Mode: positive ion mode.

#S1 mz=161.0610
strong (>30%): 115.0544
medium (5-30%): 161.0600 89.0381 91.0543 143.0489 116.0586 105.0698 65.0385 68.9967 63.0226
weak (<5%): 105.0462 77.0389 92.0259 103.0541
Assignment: Composition C10H9O2+; not identified further. tR 618 s.
Peaks:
  63.0226 C5H3+ loss of C5H6O2
  65.0385 C5H5+ loss of C5H4O2
  68.9967 C3HO2+ loss of C7H8
  77.0389 C6H5+ loss of C4H4O2
  89.0381 C7H5+ loss of C3H4O2
  91.0543 C7H7+ loss of C3H2O2
  105.0698 C8H9+ loss of C2O2
  115.0544 C9H7+ loss of CH2O2
  143.0489 C10H7O+ loss of H2O
  161.0600 C10H9O2+ (precursor)

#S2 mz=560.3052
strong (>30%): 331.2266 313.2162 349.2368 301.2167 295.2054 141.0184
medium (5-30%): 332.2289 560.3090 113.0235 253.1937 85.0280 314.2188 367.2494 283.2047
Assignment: C27H46NO11+; most likely C27H42O11 as [M+NH4]+. No structure assigned. Class: Steroids and steroid derivatives. tR 615 s.
Peaks:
  85.0280 C4H5O2+
  113.0235 C5H5O3+
  141.0184 C6H5O4+
  253.1937 C19H25+
  283.2047 C20H27O+
  295.2054 C21H27O+
  301.2167 C20H29O2+
  331.2266 C21H31O3+
  349.2368 C21H33O4+
  367.2494 C21H35O5+
  560.3090 C27H46NO11+ (precursor)
Ranked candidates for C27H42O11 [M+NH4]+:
  Cortolone-3-glucuronide, CC12CC(OC3OC(C(=O)O)C(O)C(O)C3O)CCC1CCC1C2C(=O)CC2(C)C1CCC2(O)C(O)CO 0.12
  CC12CCC(OC3OC(C(=O)O)C(O)C(O)C3O)CC1CCC1C2C(=O)CC2(C)C1CCC2(O)C(O)CO 0.09
  CC12CCC(O)CC1CCC1C2C(O)CC2(C)C1CCC2(O)C(=O)COC1OC(C(=O)O)C(O)C(O)C1O 0.08
  none of these 0.71

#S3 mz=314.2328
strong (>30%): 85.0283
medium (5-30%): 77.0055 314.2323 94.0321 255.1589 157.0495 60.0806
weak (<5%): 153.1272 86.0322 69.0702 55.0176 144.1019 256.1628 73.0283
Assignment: acylcarnitine; CAR 10:1; C17H31NO4; [M+H]+. tR 765 s.
Peaks:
  60.0806 C3H10N+
  85.0283 C4H5O2+
  153.1272 C10H17O+
  157.0495 C7H9O4+
  255.1589 C14H23O4+ loss of C3H9N
  314.2323 C17H32NO4+ (precursor)

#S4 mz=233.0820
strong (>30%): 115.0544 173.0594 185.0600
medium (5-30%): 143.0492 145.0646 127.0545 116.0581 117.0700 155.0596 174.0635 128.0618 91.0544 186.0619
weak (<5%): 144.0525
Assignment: Composition C13H13O4+; not identified further. tR 619 s.
Peaks:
  91.0544 C7H7+
  115.0544 C9H7+
  117.0700 C9H9+
  127.0545 C10H7+
  143.0492 C10H7O+ loss of C3H6O3
  145.0646 C10H9O+ loss of C3H4O3
  173.0594 C11H9O2+ loss of C2H4O2
  185.0600 C12H9O2+ loss of CH4O2

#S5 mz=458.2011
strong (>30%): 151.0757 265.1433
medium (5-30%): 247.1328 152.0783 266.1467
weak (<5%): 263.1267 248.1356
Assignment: C21H32NO10+; most likely C21H28O10 as [M+NH4]+. No structure assigned. tR 594 s.
Peaks:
  151.0757 C9H11O2+
  247.1328 C15H19O3+
  263.1267 C15H19O4+
  265.1433 C15H21O4+
Ranked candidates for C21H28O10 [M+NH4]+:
  gamma-CEHC glucuronide, Cc1c(OC2OC(C(=O)O)C(O)C(O)C2O)cc2c(c1C)OC(C)(CCC(=O)O)CC2 0.27
  none of these 0.73

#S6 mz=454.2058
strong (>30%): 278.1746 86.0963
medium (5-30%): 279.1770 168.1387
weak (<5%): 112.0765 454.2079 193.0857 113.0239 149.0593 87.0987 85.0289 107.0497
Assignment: C22H32NO9+; most likely C22H31NO9 as [M+H]+. No structure assigned. tR 588 s.
Peaks:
  86.0963 C5H12N+
  168.1387 C10H18NO+
  278.1746 C16H24NO3+
  454.2079 C22H32NO9+ (precursor)
Ranked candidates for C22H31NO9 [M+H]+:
  O=C(O)C1OC(Oc2cc(CCCCC(=O)N3CCCCC3)ccc2O)C(O)C(O)C1O (in silico) 0.12
  O=C(O)C1OC(Oc2ccc(CCCCC(=O)N3CCCCC3)cc2O)C(O)C(O)C1O (in silico) 0.10
  none of these 0.78

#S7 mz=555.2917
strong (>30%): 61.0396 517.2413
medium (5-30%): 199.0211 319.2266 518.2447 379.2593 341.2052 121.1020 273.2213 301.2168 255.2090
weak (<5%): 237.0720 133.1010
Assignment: Not annotated. tR 740 s.

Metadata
Organism or sample type: Homo sapiens
Acquired on: impact II
Preparation in this study: Standard mixture and urine analysed by reversed-phase LC, positive electrospray ionization, Bruker impact II QTOF, data-dependent acquisition; high and low sample amounts, triplicate injections.
Study design: Comparison of full-scan, data-dependent and data-independent acquisition modes in untargeted LC-MS metabolomics. A standard mixture of 134 endogenous metabolites and a human urine sample were analysed at high and low amounts. These runs are reversed-phase positive mode DDA.
Dose: High concentration
Method: reversed-phase, positive mode
Material: urine
Project: MetaboLights MTBLS1572 - GNPS Comparison of Full-Scan, Data-Dependent, and Data-Independent Acquisition Modes in Liquid Chromatography-Mass Spectrometry Based Untargeted Metabolomics.
Repository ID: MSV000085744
